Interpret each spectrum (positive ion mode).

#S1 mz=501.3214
255.0652: 100 C15H11O4+
187.1487: 47 C14H19+
173.1324: 38 C13H17+
201.1633: 34 C15H21+
437.3058: 33 C29H41O3+ loss of CH2O2 + H2O
177.0542: 33 C10H9O3+
175.1481: 32 C13H19+
107.0855: 29 C8H11+
95.0856: 28 C7H11+
455.3136: 27 C29H43O4+ loss of CH2O2
119.0855: 25 C9H11+
145.1013: 24 C11H13+
131.0857: 21 C10H11+
203.1433: 21 C14H19O+
105.0698: 21 C8H9+
191.1429: 19 C13H19O+
161.0961: 18 C11H13O+
84.0808: 17
189.1272: 17 C13H17O+
189.1631: 16 C14H21+
86.0964: 16
199.1484: 16 C15H19+
147.1162: 14 C11H15+
81.0699: 14 C6H9+
256.0692: 9
163.1484: 9 C12H19+
133.1013: 9 C10H13+
70.0654: 8
109.1011: 8 C8H13+
97.0284: 8 C5H5O2+
118.0861: 8
419.2949: 8 C29H39O2+ loss of CH6O4
483.3147: 7
163.1113: 7 C11H15O+
159.1170: 7 C12H15+
121.1010: 7 C9H13+
Annotation: Formula only (level 4): ion C30H45O6+; adduct uncertain. Retention 3.8 min.

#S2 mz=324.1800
324.1803: 100 C17H26NO5+ (precursor)
278.1747: 40 C16H24NO3+ loss of CH2O2
137.0961: 30 C9H13O+
95.0855: 25 C7H11+
142.0863: 17 C7H12NO2+
306.1700: 15 C17H24NO4+ loss of H2O
168.0656: 14 C8H10NO3+
260.1642: 13 C16H22NO2+ loss of CH2O2 + H2O
96.0807: 12 C6H10N+
119.0855: 12 C9H11+
109.1012: 12 C8H13+
140.0706: 11 C7H10NO2+
93.0699: 8 C7H9+
155.1067: 7 C9H15O2+
165.0909: 6 C10H13O2+
83.0492: 6 C5H7O+
210.0760: 6 C10H12NO4+
81.0699: 5 C6H9+
67.0545: 5 C5H7+
91.0542: 5 C7H7+
70.0655: 4 C4H8N+
109.0650: 4 C7H9O+
288.1596: 4 C17H22NO3+ loss of 2 H2O
85.0285: 4 C4H5O2+
95.0491: 3 C6H7O+
107.0854: 3 C8H11+
69.0339: 3 C4H5O+
105.0697: 3 C8H9+
79.0544: 3 C6H7+
164.0705: 3 C9H10NO2+
69.0702: 3 C5H9+
99.0439: 3 C5H7O2+
279.1779: 2
71.0495: 2 C4H7O+
122.0598: 2 C7H8NO+
55.0548: 2 C4H7+
Annotation: Likely formula C17H25NO5 ([M+H]+, ion C17H26NO5+). Retention 3.8 min.

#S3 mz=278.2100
278.2123: 100 C17H28NO2+ (precursor)
260.2017: 26 C17H26NO+ loss of H2O
93.0700: 25 C7H9+
81.0700: 18 C6H9+
107.0855: 18 C8H11+
95.0855: 15 C7H11+
121.1012: 15 C9H13+
135.1169: 14 C10H15+
67.0546: 13 C5H7+
79.0545: 13 C6H7+
149.1327: 10 C11H17+
109.1012: 9 C8H13+
91.0542: 8 C7H7+
69.0702: 8 C5H9+
119.0858: 7 C9H11+
133.1012: 7 C10H13+
55.0548: 6 C4H7+
147.1174: 6 C11H15+
86.0967: 6 C5H12N+
260.1667: 6
105.0700: 6 C8H9+
163.1123: 5 C11H15O+
83.0859: 5 C6H11+
161.1328: 5 C12H17+
123.0802: 4 C8H11O+
131.0858: 4 C10H11+
151.1123: 4 C10H15O+
145.1018: 4 C11H13+
159.1174: 4 C12H15+
84.0812: 4 C5H10N+
85.0287: 4
163.1487: 4 C12H19+
149.0964: 4
99.0808: 4
232.1709: 4
85.0651: 4 C5H9O+
Annotation: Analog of FA 18:4; mass difference +0.9952, +N -CH. (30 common, 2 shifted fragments) So [M+H]+ of C17H27NO2. The link is tentative. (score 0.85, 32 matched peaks). Retention 3.9 min.

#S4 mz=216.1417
216.1418: 100 C11H22NOS+ (precursor)
152.1434: 54 C10H18N+ loss of CH4OS
107.0855: 22 C8H11+
93.0699: 20 C7H9+
96.0808: 17 C6H10N+
65.0059: 14 CH5OS+
110.0965: 10 C7H12N+
135.1168: 10 C10H15+ loss of CH7NOS
82.0653: 9 C5H8N+
81.0701: 9 C6H9+
69.0702: 8 C5H9+
79.0544: 8 C6H7+
109.1012: 5 C8H13+
84.0809: 5 C5H10N+
67.0546: 5 C5H7+
95.0855: 5 C7H11+
72.0810: 4 C4H10N+
70.0654: 3 C4H8N+
57.0703: 2 C4H9+
153.1471: 2
56.0500: 2
91.0542: 2
55.0547: 2
58.0656: 2
124.1121: 2
Annotation: Likely formula C11H21NOS ([M+H]+, ion C11H22NOS+). Retention 3.9 min.

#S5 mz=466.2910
466.2910: 100 C24H40N3O6+ (precursor)
110.0713: 38 C5H8N3+
420.2854: 27 C23H38N3O4+ loss of CH2O2
156.0769: 17 C6H10N3O2+
81.0701: 4 C6H9+
112.0870: 4 C5H10N3+
95.0607: 4 C5H7N2+
139.1118: 4 C9H15O+
93.0697: 4 C7H9+
67.0546: 3 C5H7+
84.0809: 3 C5H10N+
333.2041: 3
81.0335: 3 C5H5O+
421.2863: 3
119.0854: 3 C9H11+
95.0855: 3 C7H11+
422.3005: 3 C23H40N3O4+ loss of CO2
138.0525: 3
55.0547: 3 C4H7+
79.0544: 3 C6H7+
71.0858: 3 C5H11+
95.0489: 2 C6H7O+
83.0491: 2 C5H7O+
83.0855: 2 C6H11+
86.0963: 2 C5H12N+
83.0603: 2 C4H7N2+
147.1165: 2 C11H15+
109.1011: 2 C8H13+
105.0698: 2 C8H9+
69.0702: 2 C5H9+
184.0734: 2
107.0852: 2 C8H11+
Annotation: Ion formula probably C24H40N3O6+. Retention 3.9 min.

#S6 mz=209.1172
135.1168: 100 C10H15+ loss of C2H2O3
95.0855: 93 C7H11+
93.0700: 91 C7H9+
163.1117: 85 C11H15O+ loss of CH2O2
145.1012: 84 C11H13+ loss of CH2O2 + H2O
107.0855: 80 C8H11+
79.0544: 58 C6H7+
81.0700: 50 C6H9+
67.0546: 41 C5H7+
83.0493: 36 C5H7O+
121.1012: 31 C9H13+ loss of C3H4O3
121.0648: 30 C8H9O+ loss of C4H8O2
119.0856: 29 C9H11+ loss of C3H6O3
83.0857: 28
117.0699: 28 C9H9+ loss of C3H8O3
55.0547: 27 C4H7+
107.0492: 24 C7H7O+
95.0492: 24 C6H7O+
149.0598: 22 C9H9O2+ loss of C3H8O
91.0541: 22 C7H7+
151.1118: 22
167.1429: 22
111.0440: 21 C6H7O2+ loss of C6H10O
105.0699: 21 C8H9+
209.1153: 17 C12H17O3+ (precursor)
109.1012: 16 C8H13+
69.0702: 16 C5H9+
191.1429: 15
81.0337: 14 C5H5O+
162.0548: 14
55.0183: 14 C3H3O+
97.0649: 14 C6H9O+
133.1011: 13
99.0440: 13
125.0595: 13 C7H9O2+ loss of C5H8O
191.1068: 10 C12H15O2+ loss of H2O
Annotation: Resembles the [M+H]+ spectrum of Dihydroactinidiolide (CC1(C)CCCC2(C)OC(=O)C=C12, m/z 181.1223); the precursor differs by +CO. (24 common, 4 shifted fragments) So [M+H]+ of C12H16O3. The scaffold is a hypothesis. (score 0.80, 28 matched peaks). Retention 3.9 min.

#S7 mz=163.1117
163.1116: 100 C11H15O+ (precursor)
145.1011: 60 C11H13+ loss of H2O
93.0699: 52 C7H9+ loss of C4H6O
107.0855: 42 C8H11+ loss of C3H4O
79.0544: 34 C6H7+ loss of C5H8O
135.1167: 31 C10H15+ loss of CO
117.0698: 30 C9H9+ loss of C2H6O
105.0698: 22 C8H9+ loss of C3H6O
119.0855: 18 C9H11+ loss of C2H4O
107.0491: 18 C7H7O+ loss of C4H8
95.0855: 17 C7H11+ loss of C4H4O
121.0647: 16 C8H9O+ loss of C3H6
81.0700: 16 C6H9+ loss of C5H6O
91.0542: 15 C7H7+ loss of C4H8O
67.0545: 13 C5H7+ loss of C6H8O
55.0183: 13 C3H3O+
121.1011: 12 C9H13+ loss of C2H2O
95.0491: 9 C6H7O+ loss of C5H8
135.0804: 8 C9H11O+ loss of C2H4
130.0777: 7 C10H10+•
69.0702: 6 C5H9+ loss of C6H6O
57.0339: 6 C3H5O+
133.1010: 5 C10H13+ loss of CH2O
69.0338: 5 C4H5O+ loss of C7H10
81.0336: 4 C5H5O+ loss of C6H10
55.0547: 4 C4H7+
83.0492: 4 C5H7O+ loss of C6H8
146.1044: 4
143.0855: 3
103.0541: 3 C8H7+ loss of C3H8O
109.0647: 3 C7H9O+ loss of C4H6
97.0648: 2 C6H9O+ loss of C5H6
135.0440: 2
131.0492: 2
108.0888: 2
94.0731: 2
Annotation: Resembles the [M+H-2H2O]+ spectrum of Dihydrojasmonic Acid (CCCCCC1C(=O)CCC1CC(=O)O, m/z 177.1274); the precursor differs by -CH2. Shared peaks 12, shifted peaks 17. That gives C11H15O+. The formula is firmer than the structure. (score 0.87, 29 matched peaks) Possibly an in-source product of S6. Retention 3.9 min.

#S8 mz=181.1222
163.1118: 100 C11H15O+ loss of H2O
135.1168: 79 C10H15+ loss of CH2O2
93.0699: 73 C7H9+ loss of C4H8O2
95.0855: 67 C7H11+ loss of C4H6O2
107.0856: 48 C8H11+ loss of C3H6O2
181.1223: 46 C11H17O2+ (precursor)
121.1012: 41 C9H13+ loss of C2H4O2
145.1012: 40 C11H13+ loss of 2 H2O
79.0544: 40 C6H7+
81.0700: 31 C6H9+
67.0546: 21 C5H7+
55.0547: 20 C4H7+
107.0491: 19 C7H7O+ loss of C4H10O
121.0648: 16 C8H9O+ loss of C3H8O
119.0855: 14 C9H11+ loss of C2H6O2
69.0702: 13 C5H9+
83.0857: 12 C6H11+ loss of C5H6O2
125.0598: 12 C7H9O2+ loss of C4H8
117.0699: 12 C9H9+ loss of C2H8O2
83.0493: 10 C5H7O+ loss of C6H10O
91.0543: 10 C7H7+ loss of C4H10O2
105.0700: 9 C8H9+ loss of C3H8O2
95.0492: 8 C6H7O+ loss of C5H10O
97.0648: 8 C6H9O+ loss of C5H8O
139.0753: 7 C8H11O2+ loss of C3H6
55.0184: 7 C3H3O+
135.0805: 5 C9H11O+ loss of C2H6O
71.0495: 5 C4H7O+
164.1158: 5
85.0285: 5 C4H5O2+ loss of C7H12
111.0804: 5 C7H11O+ loss of C4H6O
99.0441: 4 C5H7O2+ loss of C6H10
97.0284: 4 C5H5O2+ loss of C6H12
133.1011: 4 C10H13+ loss of CH4O2
57.0340: 4 C3H5O+
109.1012: 4 C8H13+ loss of C3H4O2
Annotation: Likely formula C11H16O2 ([M+H]+, ion C11H17O2+). Retention 3.9 min.

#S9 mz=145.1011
145.1012: 100 C11H13+ (precursor)
117.0699: 36 C9H9+ loss of C2H4
105.0699: 16 C8H9+ loss of C3H4
130.0777: 13 C10H10+•
122.0192: 10
121.9661: 9
91.0542: 8 C7H7+ loss of C4H6
143.0856: 4
117.0335: 4
85.0285: 4
89.0386: 3 C7H5+ loss of C4H8
128.0494: 3
115.0541: 3 C9H7+ loss of C2H6
99.0440: 3
103.0543: 2 C8H7+ loss of C3H6
129.0701: 2 C10H9+ loss of CH4
116.0623: 2
62.9295: 2
69.0338: 2
101.0234: 2
118.0733: 2
118.0651: 2
67.0546: 1
Annotation: Ion formula C11H13+; adduct and structure open. Retention 3.9 min.

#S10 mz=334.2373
334.2373: 100 C20H32NO3+ (precursor)
162.0550: 24 C9H8NO2+
272.2007: 6 C18H26NO+ loss of C2H6O2
190.0500: 3
290.2108: 2 C18H28NO2+ loss of C2H4O
109.0284: 2 C6H5O2+
163.0581: 1
84.0806: 1 C5H10N+
187.0387: 1
133.0319: 1
316.1900: 1
Annotation: Ion formula C20H32NO3+; adduct and structure open. Retention 3.9 min.

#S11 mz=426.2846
116.0706: 100 C5H10NO2+
70.0654: 75 C4H8N+
184.1332: 36 C10H18NO2+
177.0544: 34 C10H9O3+
95.0856: 22 C7H11+
256.1546: 20 C13H22NO4+
426.2890: 20 C23H40NO6+ (precursor)
147.0444: 18 C9H7O2+
254.1758: 18 C14H24NO3+
122.0710: 17
84.0809: 16 C5H10N+
142.0863: 16 C7H12NO2+
81.0701: 14 C6H9+
133.1009: 13 C10H13+
293.2109: 12 C18H29O3+
109.1012: 12 C8H13+
107.0854: 11 C8H11+
145.0284: 11 C9H5O2+
105.0696: 10 C8H9+
93.0699: 10 C7H9+
147.1170: 10 C11H15+
135.1167: 10 C10H15+
121.1013: 9 C9H13+
69.0701: 9 C5H9+
380.2783: 9 C22H38NO4+ loss of CH2O2
121.0645: 8 C8H9O+
125.0958: 8 C8H13O+
203.1433: 8 C14H19O+
119.0855: 8 C9H11+
178.0580: 8
408.2781: 8
145.1005: 8 C11H13+
86.0965: 7 C5H12N+
249.1611: 6
146.0599: 5 C9H8NO+
275.2003: 5 C18H27O2+
Annotation: Ion formula C23H40NO6+; adduct and structure open. Retention 3.9 min.

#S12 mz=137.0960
137.0961: 100 C9H13O+ (precursor)
95.0855: 62 C7H11+ loss of C2H2O
67.0546: 45 C5H7+ loss of C4H6O
93.0699: 32 C7H9+ loss of C2H4O
81.0700: 31 C6H9+ loss of C3H4O
109.1012: 27 C8H13+ loss of CO
69.0338: 26 C4H5O+ loss of C5H8
91.0542: 24 C7H7+ loss of C2H6O
119.0856: 21 C9H11+ loss of H2O
95.0491: 16 C6H7O+ loss of C3H6
79.0544: 12 C6H7+ loss of C3H6O
109.0648: 11 C7H9O+ loss of C2H4
122.0362: 8
81.0336: 8 C5H5O+ loss of C4H8
55.0547: 6 C4H7+ loss of C5H6O
69.0702: 4 C5H9+ loss of C4H4O
55.0183: 4 C3H3O+ loss of C6H10
108.0887: 4
94.0733: 4
107.0855: 3 C8H11+ loss of CH2O
108.0444: 3
94.0413: 3
122.0722: 3
57.0339: 2
96.0889: 2
117.0698: 2
92.0576: 2
97.0285: 2
119.0490: 2
Annotation: Ion formula C9H13O+; adduct and structure open. Retention 4.0 min.

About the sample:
Source given for the study: C57BL/6N
MS platform: Q Exactive
Study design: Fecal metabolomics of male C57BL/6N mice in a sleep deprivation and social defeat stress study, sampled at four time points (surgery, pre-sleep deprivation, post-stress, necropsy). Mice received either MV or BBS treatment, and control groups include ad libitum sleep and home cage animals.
Sample: time: surgery; extract: methanol-water (1:1); latitude and longitude as deposited: 42.06 N, 87.67 W; method: C18 reverse phase, positive mode, Q Exactive; material: control food
Title: ONR Primary - Stool
